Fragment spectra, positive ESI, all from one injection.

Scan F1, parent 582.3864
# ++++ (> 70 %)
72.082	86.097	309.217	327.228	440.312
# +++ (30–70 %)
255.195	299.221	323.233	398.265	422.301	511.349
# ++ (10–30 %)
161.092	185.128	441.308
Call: Likely formula C29H51N5O7 ([M+H]+, ion C29H52N5O7+). Likely class: Peptidomimetics. Retention time: 41.3 min.
Annotated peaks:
- 511.349: C26H47N4O6+ loss of C3H5NO
- 441.308: C22H41N4O5+
- 440.312: C23H42N3O5+
- 422.301: C23H40N3O4+
- 398.265: C20H36N3O5+
- 327.228: C17H31N2O4+
- 323.233: C18H31N2O3+
- 309.217: C17H29N2O3+
- 299.221: C17H31O4+
- 255.195: C15H27O3+
- 185.128: C9H17N2O2+
- 161.092: C6H13N2O3+
- 86.097: C5H12N+
- 72.082: C4H10N+

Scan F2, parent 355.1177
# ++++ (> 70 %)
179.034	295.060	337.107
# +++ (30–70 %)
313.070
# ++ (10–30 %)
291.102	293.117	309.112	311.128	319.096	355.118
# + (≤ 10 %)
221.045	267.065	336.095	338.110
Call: Composition C20H19O6+; not identified further. Retention time: 41.4 min.
Annotated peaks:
- 355.118: C20H19O6+ precursor
- 337.107: C20H17O5+ loss of H2O
- 319.096: C20H15O4+ loss of 2 H2O
- 313.070: C17H13O6+ loss of C3H6
- 311.128: C19H19O4+ loss of CO2
- 309.112: C19H17O4+ loss of CH2O2
- 295.060: C17H11O5+ loss of C3H8O
- 293.117: C19H17O3+ loss of CH2O3
- 291.102: C19H15O3+ loss of CH2O2 + H2O
- 267.065: C16H11O4+ loss of C4H8O2
- 221.045: C11H9O5+
- 179.034: C9H7O4+

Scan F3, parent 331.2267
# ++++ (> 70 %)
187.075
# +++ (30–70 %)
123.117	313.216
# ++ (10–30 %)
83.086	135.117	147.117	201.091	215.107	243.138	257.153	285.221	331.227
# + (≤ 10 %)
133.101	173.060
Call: Composition C21H31O3+; not identified further. Retention time: 41.5 min.
Annotated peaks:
- 331.227: C21H31O3+ precursor
- 313.216: C21H29O2+ loss of H2O
- 285.221: C20H29O+ loss of CH2O2
- 257.153: C17H21O2+ loss of C4H10O
- 243.138: C16H19O2+ loss of C5H12O
- 215.107: C14H15O2+
- 201.091: C13H13O2+
- 187.075: C12H11O2+
- 173.060: C11H9O2+
- 147.117: C11H15+
- 135.117: C10H15+
- 133.101: C10H13+
- 123.117: C9H15+
- 83.086: C6H11+

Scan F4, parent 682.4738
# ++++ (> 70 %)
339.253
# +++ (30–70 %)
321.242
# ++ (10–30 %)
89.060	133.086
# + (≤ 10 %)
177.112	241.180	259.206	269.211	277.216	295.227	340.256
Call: Likely formula C34H64O12 ([M+NH4]+, ion C34H68NO12+). Retention time: 41.5 min.
Annotated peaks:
- 339.253: C20H35O4+
- 321.242: C20H33O3+
- 295.227: C18H31O3+
- 277.216: C18H29O2+
- 269.211: C16H29O3+
- 259.206: C18H27O+
- 241.180: C14H25O3+
- 177.112: C8H17O4+
- 133.086: C6H13O3+
- 89.060: C4H9O2+

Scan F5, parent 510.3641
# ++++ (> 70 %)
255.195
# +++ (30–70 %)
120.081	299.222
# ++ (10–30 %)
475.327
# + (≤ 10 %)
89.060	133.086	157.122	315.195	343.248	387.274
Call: Composition C25H52NO9+; not identified further. Retention time: 41.5 min.
Annotated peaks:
- 475.327: C25H47O8+ loss of H2O + NH3
- 255.195: C15H27O3+
- 157.122: C9H17O2+
- 133.086: C6H13O3+
- 89.060: C4H9O2+

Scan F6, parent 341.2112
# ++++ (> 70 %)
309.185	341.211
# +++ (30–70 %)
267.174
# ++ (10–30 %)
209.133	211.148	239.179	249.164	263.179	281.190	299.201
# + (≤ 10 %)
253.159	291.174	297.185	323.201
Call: Composition C22H29O3+; not identified further. Retention time: 41.6 min.
Annotated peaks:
- 341.211: C22H29O3+ precursor
- 323.201: C22H27O2+ loss of H2O
- 309.185: C21H25O2+ loss of CH4O
- 299.201: C20H27O2+ loss of C2H2O
- 297.185: C20H25O2+ loss of C2H4O
- 291.174: C21H23O+ loss of CH6O2
- 281.190: C20H25O+ loss of C2H4O2
- 267.174: C19H23O+ loss of C3H6O2
- 263.179: C20H23+ loss of C2H6O3
- 253.159: C18H21O+ loss of C4H8O2
- 249.164: C19H21+ loss of C3H8O3
- 239.179: C18H23+
- 211.148: C16H19+
- 209.133: C16H17+

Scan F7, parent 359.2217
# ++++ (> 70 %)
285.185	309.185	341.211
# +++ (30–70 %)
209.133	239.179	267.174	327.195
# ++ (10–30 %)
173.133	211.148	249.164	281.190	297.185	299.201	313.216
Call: Composition C22H31O4+; not identified further. Retention time: 41.6 min.
Annotated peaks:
- 341.211: C22H29O3+ loss of H2O
- 327.195: C21H27O3+ loss of CH4O
- 313.216: C21H29O2+ loss of CH2O2
- 309.185: C21H25O2+ loss of CH6O2
- 299.201: C20H27O2+ loss of C2H4O2
- 297.185: C20H25O2+ loss of C2H6O2
- 285.185: C19H25O2+ loss of C3H6O2
- 281.190: C20H25O+ loss of C2H6O3
- 267.174: C19H23O+ loss of C3H8O3
- 249.164: C19H21+
- 239.179: C18H23+
- 211.148: C16H19+
- 209.133: C16H17+
- 173.133: C13H17+

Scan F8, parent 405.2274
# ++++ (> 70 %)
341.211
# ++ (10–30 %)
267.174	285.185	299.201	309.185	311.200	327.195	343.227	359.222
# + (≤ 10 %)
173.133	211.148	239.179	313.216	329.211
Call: Composition C23H33O6+; not identified further. Retention time: 41.6 min.
Annotated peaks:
- 359.222: C22H31O4+ loss of CH2O2
- 343.227: C22H31O3+ loss of CH2O3
- 341.211: C22H29O3+ loss of CH2O2 + H2O
- 329.211: C21H29O3+ loss of C2H4O3
- 327.195: C21H27O3+ loss of C2H6O3
- 313.216: C21H29O2+ loss of C2H4O4
- 311.200: C21H27O2+ loss of C2H6O4
- 309.185: C21H25O2+ loss of C2H8O4
- 299.201: C20H27O2+
- 285.185: C19H25O2+
- 267.174: C19H23O+
- 239.179: C18H23+
- 211.148: C16H19+
- 173.133: C13H17+

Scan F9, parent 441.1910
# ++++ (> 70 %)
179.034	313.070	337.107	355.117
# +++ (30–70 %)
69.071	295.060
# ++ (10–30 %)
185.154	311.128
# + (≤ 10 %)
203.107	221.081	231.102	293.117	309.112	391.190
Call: Likely formula C25H28O7 ([M+H]+, ion C25H29O7+). Retention time: 41.6 min.
Annotated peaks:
- 355.117: C20H19O6+ loss of C5H10O
- 337.107: C20H17O5+
- 313.070: C17H13O6+
- 311.128: C19H19O4+
- 309.112: C19H17O4+
- 295.060: C17H11O5+
- 293.117: C19H17O3+
- 231.102: C14H15O3+
- 221.081: C12H13O4+
- 203.107: C13H15O2+
- 185.154: C11H21O2+
- 179.034: C9H7O4+
- 69.071: C5H9+

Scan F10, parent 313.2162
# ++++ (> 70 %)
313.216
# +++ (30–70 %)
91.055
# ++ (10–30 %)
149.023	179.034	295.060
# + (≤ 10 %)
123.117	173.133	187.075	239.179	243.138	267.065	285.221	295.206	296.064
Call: Composition C21H29O2+; not identified further. Retention time: 41.6 min.
Annotated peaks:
- 313.216: C21H29O2+ precursor
- 295.206: C21H27O+ loss of H2O
- 285.221: C20H29O+ loss of CO
- 243.138: C16H19O2+ loss of C5H10
- 239.179: C18H23+ loss of C3H6O2
- 187.075: C12H11O2+
- 173.133: C13H17+
- 123.117: C9H15+
- 91.055: C7H7+

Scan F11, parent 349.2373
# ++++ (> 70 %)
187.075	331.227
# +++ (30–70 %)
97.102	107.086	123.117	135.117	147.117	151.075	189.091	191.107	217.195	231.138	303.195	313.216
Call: Likely formula C21H32O4 ([M+H]+, ion C21H33O4+). Likely class: Prenol lipids. Retention time: 41.6 min.
Annotated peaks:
- 331.227: C21H31O3+ loss of H2O
- 313.216: C21H29O2+ loss of 2 H2O
- 303.195: C19H27O3+ loss of C2H6O
- 231.138: C15H19O2+
- 217.195: C16H25+
- 191.107: C12H15O2+
- 189.091: C12H13O2+
- 187.075: C12H11O2+
- 151.075: C9H11O2+
- 147.117: C11H15+
- 135.117: C10H15+
- 123.117: C9H15+
- 107.086: C8H11+
- 97.102: C7H13+

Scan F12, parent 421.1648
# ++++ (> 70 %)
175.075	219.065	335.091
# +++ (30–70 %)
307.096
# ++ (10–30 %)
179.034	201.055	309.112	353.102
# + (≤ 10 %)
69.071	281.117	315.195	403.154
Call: Composition C25H25O6+; not identified further. Retention time: 41.7 min.
Annotated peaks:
- 403.154: C25H23O5+ loss of H2O
- 353.102: C20H17O6+ loss of C5H8
- 335.091: C20H15O5+ loss of C5H10O
- 309.112: C19H17O4+
- 307.096: C19H15O4+
- 281.117: C18H17O3+
- 219.065: C12H11O4+
- 201.055: C12H9O3+
- 179.034: C9H7O4+
- 175.075: C11H11O2+
- 69.071: C5H9+

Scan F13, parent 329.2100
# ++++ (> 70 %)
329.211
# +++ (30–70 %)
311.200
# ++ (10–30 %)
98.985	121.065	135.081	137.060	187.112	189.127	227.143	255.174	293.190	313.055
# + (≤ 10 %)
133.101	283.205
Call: Composition C21H29O3+; not identified further. Retention time: 41.7 min.
Annotated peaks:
- 329.211: C21H29O3+ precursor
- 311.200: C21H27O2+ loss of H2O
- 293.190: C21H25O+ loss of 2 H2O
- 283.205: C20H27O+ loss of CH2O2
- 255.174: C18H23O+ loss of C3H6O2
- 227.143: C16H19O+
- 189.127: C13H17O+
- 187.112: C13H15O+
- 137.060: C8H9O2+
- 135.081: C9H11O+
- 133.101: C10H13+
- 121.065: C8H9O+

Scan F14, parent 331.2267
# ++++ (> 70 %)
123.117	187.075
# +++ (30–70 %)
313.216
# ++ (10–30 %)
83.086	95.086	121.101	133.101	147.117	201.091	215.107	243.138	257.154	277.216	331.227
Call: Composition C21H31O3+; not identified further. Retention time: 41.8 min.
Annotated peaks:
- 331.227: C21H31O3+ precursor
- 313.216: C21H29O2+ loss of H2O
- 277.216: C18H29O2+ loss of C3H2O
- 257.154: C17H21O2+ loss of C4H10O
- 243.138: C16H19O2+ loss of C5H12O
- 215.107: C14H15O2+
- 201.091: C13H13O2+
- 187.075: C12H11O2+
- 147.117: C11H15+
- 133.101: C10H13+
- 123.117: C9H15+
- 121.101: C9H13+
- 95.086: C7H11+
- 83.086: C6H11+

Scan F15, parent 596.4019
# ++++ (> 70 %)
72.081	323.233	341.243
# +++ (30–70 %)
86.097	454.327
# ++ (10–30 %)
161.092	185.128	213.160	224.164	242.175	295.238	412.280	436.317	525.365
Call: Likely formula C30H53N5O7 ([M+H]+, ion C30H54N5O7+). Likely class: Peptidomimetics. Retention time: 41.9 min.
Annotated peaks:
- 525.365: C27H49N4O6+ loss of C3H5NO
- 454.327: C24H44N3O5+
- 436.317: C24H42N3O4+
- 412.280: C21H38N3O5+
- 295.238: C17H31N2O2+
- 242.175: C13H24NO3+
- 224.164: C13H22NO2+
- 213.160: C11H21N2O2+
- 185.128: C9H17N2O2+
- 161.092: C6H13N2O3+
- 86.097: C5H12N+
- 72.081: C4H10N+

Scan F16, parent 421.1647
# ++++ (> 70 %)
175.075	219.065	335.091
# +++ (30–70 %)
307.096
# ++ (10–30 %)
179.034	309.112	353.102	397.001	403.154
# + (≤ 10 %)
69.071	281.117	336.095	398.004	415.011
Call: Composition C25H25O6+; not identified further. Retention time: 42.0 min.
Annotated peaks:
- 403.154: C25H23O5+ loss of H2O
- 353.102: C20H17O6+ loss of C5H8
- 335.091: C20H15O5+ loss of C5H10O
- 309.112: C19H17O4+
- 307.096: C19H15O4+
- 281.117: C18H17O3+
- 219.065: C12H11O4+
- 179.034: C9H7O4+
- 175.075: C11H11O2+
- 69.071: C5H9+

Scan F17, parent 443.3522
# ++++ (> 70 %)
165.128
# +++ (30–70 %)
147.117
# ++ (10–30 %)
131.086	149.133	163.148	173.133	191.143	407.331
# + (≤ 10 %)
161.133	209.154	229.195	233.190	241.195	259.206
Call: Composition C29H47O3+; not identified further. Retention time: 42.0 min.
Annotated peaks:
- 407.331: C29H43O+ loss of 2 H2O
- 259.206: C18H27O+
- 241.195: C18H25+
- 233.190: C16H25O+
- 229.195: C17H25+
- 209.154: C13H21O2+
- 191.143: C13H19O+
- 173.133: C13H17+
- 165.128: C11H17O+
- 163.148: C12H19+
- 161.133: C12H17+
- 149.133: C11H17+
- 147.117: C11H15+
- 131.086: C10H11+

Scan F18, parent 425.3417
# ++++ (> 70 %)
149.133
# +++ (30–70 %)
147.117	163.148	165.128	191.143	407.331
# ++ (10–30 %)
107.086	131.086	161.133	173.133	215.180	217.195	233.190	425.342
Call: Ion formula probably C29H45O2+. Retention time: 42.0 min.
Annotated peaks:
- 425.342: C29H45O2+ precursor
- 407.331: C29H43O+ loss of H2O
- 233.190: C16H25O+
- 217.195: C16H25+
- 215.180: C16H23+
- 191.143: C13H19O+
- 173.133: C13H17+
- 165.128: C11H17O+
- 163.148: C12H19+
- 161.133: C12H17+
- 149.133: C11H17+
- 147.117: C11H15+
- 131.086: C10H11+
- 107.086: C8H11+

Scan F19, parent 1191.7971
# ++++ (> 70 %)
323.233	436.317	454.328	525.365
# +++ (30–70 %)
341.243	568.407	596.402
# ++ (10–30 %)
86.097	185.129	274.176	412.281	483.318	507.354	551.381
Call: Composition C60H107N10O14+; not identified further. Likely class: Peptidomimetics. Retention time: 42.1 min.
Annotated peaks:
- 323.233: C18H31N2O3+
- 274.176: C12H24N3O4+
- 185.129: C9H17N2O2+
- 86.097: C5H12N+

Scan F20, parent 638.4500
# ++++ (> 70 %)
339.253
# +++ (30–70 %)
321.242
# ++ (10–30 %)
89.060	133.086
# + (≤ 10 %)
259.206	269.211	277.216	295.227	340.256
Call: Likely formula C32H60O11 ([M+NH4]+, ion C32H64NO11+). Retention time: 42.2 min.
Annotated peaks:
- 339.253: C20H35O4+
- 321.242: C20H33O3+
- 295.227: C18H31O3+
- 277.216: C18H29O2+
- 269.211: C16H29O3+
- 259.206: C18H27O+
- 133.086: C6H13O3+
- 89.060: C4H9O2+

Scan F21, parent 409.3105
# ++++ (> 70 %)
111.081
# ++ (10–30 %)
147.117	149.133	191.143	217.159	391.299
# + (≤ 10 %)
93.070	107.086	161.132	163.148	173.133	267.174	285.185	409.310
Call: Composition C28H41O2+; not identified further. Retention time: 42.2 min.
Annotated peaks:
- 409.310: C28H41O2+ precursor
- 391.299: C28H39O+ loss of H2O
- 285.185: C19H25O2+
- 267.174: C19H23O+
- 217.159: C15H21O+
- 191.143: C13H19O+
- 173.133: C13H17+
- 163.148: C12H19+
- 161.132: C12H17+
- 149.133: C11H17+
- 147.117: C11H15+
- 111.081: C7H11O+
- 107.086: C8H11+
- 93.070: C7H9+

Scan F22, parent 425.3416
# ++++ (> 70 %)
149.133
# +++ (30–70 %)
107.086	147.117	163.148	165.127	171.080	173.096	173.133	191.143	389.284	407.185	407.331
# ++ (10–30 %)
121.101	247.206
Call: Ion formula probably C29H45O2+. Retention time: 42.3 min.
Annotated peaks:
- 407.331: C29H43O+ loss of H2O
- 247.206: C17H27O+
- 191.143: C13H19O+
- 173.133: C13H17+
- 173.096: C12H13O+
- 171.080: C12H11O+
- 165.127: C11H17O+
- 163.148: C12H19+
- 149.133: C11H17+
- 147.117: C11H15+
- 121.101: C9H13+
- 107.086: C8H11+

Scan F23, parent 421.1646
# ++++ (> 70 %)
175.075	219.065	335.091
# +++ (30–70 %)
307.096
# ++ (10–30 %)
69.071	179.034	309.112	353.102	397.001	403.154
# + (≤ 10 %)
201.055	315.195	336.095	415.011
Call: Composition C25H25O6+; not identified further. Retention time: 42.3 min.
Annotated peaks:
- 403.154: C25H23O5+ loss of H2O
- 353.102: C20H17O6+ loss of C5H8
- 335.091: C20H15O5+ loss of C5H10O
- 309.112: C19H17O4+
- 307.096: C19H15O4+
- 219.065: C12H11O4+
- 201.055: C12H9O3+
- 179.034: C9H7O4+
- 175.075: C11H11O2+
- 69.071: C5H9+

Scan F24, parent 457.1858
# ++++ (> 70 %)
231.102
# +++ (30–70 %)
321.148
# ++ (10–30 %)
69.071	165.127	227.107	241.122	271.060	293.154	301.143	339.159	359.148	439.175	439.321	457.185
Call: Composition C25H29O8+; not identified further. Retention time: 42.4 min.
Annotated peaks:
- 457.185: C25H29O8+ precursor
- 439.175: C25H27O7+ loss of H2O
- 339.159: C21H23O4+
- 321.148: C21H21O3+
- 301.143: C18H21O4+
- 293.154: C20H21O2+
- 271.060: C15H11O5+
- 241.122: C16H17O2+
- 231.102: C14H15O3+
- 227.107: C15H15O2+
- 165.127: C11H17O+
- 69.071: C5H9+

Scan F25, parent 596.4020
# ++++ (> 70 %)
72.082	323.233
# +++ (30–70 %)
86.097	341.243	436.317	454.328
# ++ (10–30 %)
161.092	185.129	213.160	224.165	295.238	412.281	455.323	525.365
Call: Likely formula C30H53N5O7 ([M+H]+, ion C30H54N5O7+). Likely class: Peptidomimetics. Retention time: 42.4 min.
Annotated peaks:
- 525.365: C27H49N4O6+ loss of C3H5NO
- 455.323: C23H43N4O5+
- 454.328: C24H44N3O5+
- 436.317: C24H42N3O4+
- 412.281: C21H38N3O5+
- 341.243: C18H33N2O4+
- 323.233: C18H31N2O3+
- 295.238: C17H31N2O2+
- 224.165: C13H22NO2+
- 213.160: C11H21N2O2+
- 185.129: C9H17N2O2+
- 161.092: C6H13N2O3+
- 86.097: C5H12N+
- 72.082: C4H10N+

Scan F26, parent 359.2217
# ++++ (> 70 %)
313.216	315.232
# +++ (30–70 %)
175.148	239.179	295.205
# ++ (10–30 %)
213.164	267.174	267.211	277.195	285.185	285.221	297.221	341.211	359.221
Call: Composition C22H31O4+; not identified further. Retention time: 42.5 min.
Annotated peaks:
- 359.221: C22H31O4+ precursor
- 341.211: C22H29O3+ loss of H2O
- 315.232: C21H31O2+ loss of CO2
- 313.216: C21H29O2+ loss of CH2O2
- 297.221: C21H29O+ loss of CH2O3
- 295.205: C21H27O+ loss of CH2O2 + H2O
- 285.221: C20H29O+ loss of C2H2O3
- 285.185: C19H25O2+ loss of C3H6O2
- 277.195: C21H25+ loss of CH6O4
- 267.211: C20H27+ loss of C2H4O4
- 267.174: C19H23O+ loss of C3H8O3
- 239.179: C18H23+
- 213.164: C16H21+
- 175.148: C13H19+

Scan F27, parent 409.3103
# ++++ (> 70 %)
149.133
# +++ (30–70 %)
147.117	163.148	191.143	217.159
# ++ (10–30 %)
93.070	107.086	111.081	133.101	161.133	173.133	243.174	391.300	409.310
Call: Composition C28H41O2+; not identified further. Retention time: 42.5 min.
Annotated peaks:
- 409.310: C28H41O2+ precursor
- 391.300: C28H39O+ loss of H2O
- 243.174: C17H23O+
- 217.159: C15H21O+
- 191.143: C13H19O+
- 173.133: C13H17+
- 163.148: C12H19+
- 161.133: C12H17+
- 149.133: C11H17+
- 147.117: C11H15+
- 133.101: C10H13+
- 111.081: C7H11O+
- 107.086: C8H11+
- 93.070: C7H9+

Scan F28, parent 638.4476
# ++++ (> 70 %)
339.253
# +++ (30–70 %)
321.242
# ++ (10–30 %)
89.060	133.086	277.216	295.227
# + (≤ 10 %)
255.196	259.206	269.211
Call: Likely formula C32H60O11 ([M+NH4]+, ion C32H64NO11+). Retention time: 42.5 min.
Annotated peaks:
- 339.253: C20H35O4+
- 321.242: C20H33O3+
- 295.227: C18H31O3+
- 277.216: C18H29O2+
- 269.211: C16H29O3+
- 259.206: C18H27O+
- 255.196: C15H27O3+
- 133.086: C6H13O3+
- 89.060: C4H9O2+

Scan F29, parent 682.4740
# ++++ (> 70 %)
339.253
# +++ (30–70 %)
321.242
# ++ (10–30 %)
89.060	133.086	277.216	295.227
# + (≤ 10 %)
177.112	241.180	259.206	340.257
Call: Likely formula C34H64O12 ([M+NH4]+, ion C34H68NO12+). Retention time: 42.6 min.
Annotated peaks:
- 339.253: C20H35O4+
- 321.242: C20H33O3+
- 295.227: C18H31O3+
- 277.216: C18H29O2+
- 259.206: C18H27O+
- 241.180: C14H25O3+
- 177.112: C8H17O4+
- 133.086: C6H13O3+
- 89.060: C4H9O2+

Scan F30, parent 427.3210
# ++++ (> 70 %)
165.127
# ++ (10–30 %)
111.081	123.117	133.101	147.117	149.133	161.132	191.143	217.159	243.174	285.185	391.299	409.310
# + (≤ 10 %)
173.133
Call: Composition C28H43O3+; not identified further. Retention time: 42.6 min.
Annotated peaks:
- 409.310: C28H41O2+ loss of H2O
- 391.299: C28H39O+ loss of 2 H2O
- 285.185: C19H25O2+
- 243.174: C17H23O+
- 217.159: C15H21O+
- 191.143: C13H19O+
- 173.133: C13H17+
- 165.127: C11H17O+
- 161.132: C12H17+
- 149.133: C11H17+
- 147.117: C11H15+
- 133.101: C10H13+
- 123.117: C9H15+
- 111.081: C7H11O+

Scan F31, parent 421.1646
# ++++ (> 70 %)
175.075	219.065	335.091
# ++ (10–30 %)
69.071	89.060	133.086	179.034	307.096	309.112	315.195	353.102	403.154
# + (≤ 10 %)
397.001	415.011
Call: Composition C25H25O6+; not identified further. Retention time: 42.6 min.
Annotated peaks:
- 403.154: C25H23O5+ loss of H2O
- 353.102: C20H17O6+ loss of C5H8
- 335.091: C20H15O5+ loss of C5H10O
- 309.112: C19H17O4+
- 307.096: C19H15O4+
- 219.065: C12H11O4+
- 179.034: C9H7O4+
- 175.075: C11H11O2+
- 69.071: C5H9+

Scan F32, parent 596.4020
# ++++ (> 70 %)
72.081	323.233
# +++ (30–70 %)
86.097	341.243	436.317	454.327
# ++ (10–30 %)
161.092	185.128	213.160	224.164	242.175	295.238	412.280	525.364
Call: Likely formula C30H53N5O7 ([M+H]+, ion C30H54N5O7+). Likely class: Peptidomimetics. Retention time: 42.7 min.
Annotated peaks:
- 525.364: C27H49N4O6+ loss of C3H5NO
- 454.327: C24H44N3O5+
- 436.317: C24H42N3O4+
- 412.280: C21H38N3O5+
- 323.233: C18H31N2O3+
- 295.238: C17H31N2O2+
- 242.175: C13H24NO3+
- 224.164: C13H22NO2+
- 213.160: C11H21N2O2+
- 185.128: C9H17N2O2+
- 161.092: C6H13N2O3+
- 86.097: C5H12N+
- 72.081: C4H10N+

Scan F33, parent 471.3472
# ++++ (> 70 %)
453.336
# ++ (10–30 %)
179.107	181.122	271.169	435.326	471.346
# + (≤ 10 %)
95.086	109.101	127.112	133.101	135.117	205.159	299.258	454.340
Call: Composition C30H47O4+; not identified further. Retention time: 42.7 min.
Annotated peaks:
- 471.346: C30H47O4+ precursor
- 453.336: C30H45O3+ loss of H2O
- 435.326: C30H43O2+ loss of 2 H2O
- 299.258: C18H35O3+
- 271.169: C18H23O2+
- 205.159: C14H21O+
- 181.122: C11H17O2+
- 179.107: C11H15O2+
- 135.117: C10H15+
- 133.101: C10H13+
- 127.112: C8H15O+
- 109.101: C8H13+
- 95.086: C7H11+

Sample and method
Organism: Aspergillus nidulans
Mass spectrometer: Q Exactive
Preparation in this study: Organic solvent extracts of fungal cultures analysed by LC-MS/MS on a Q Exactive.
Study design: Aspergillus nidulans wild type is compared with a strain in which the histone deacetylase RpdA is knocked down, to see how HDAC loss changes the secondary metabolome. Three biological replicates of each strain were extracted with organic solvent.
Strain: FGSC A4
Genotype: wild type
Extract: organic solvent extract
Study: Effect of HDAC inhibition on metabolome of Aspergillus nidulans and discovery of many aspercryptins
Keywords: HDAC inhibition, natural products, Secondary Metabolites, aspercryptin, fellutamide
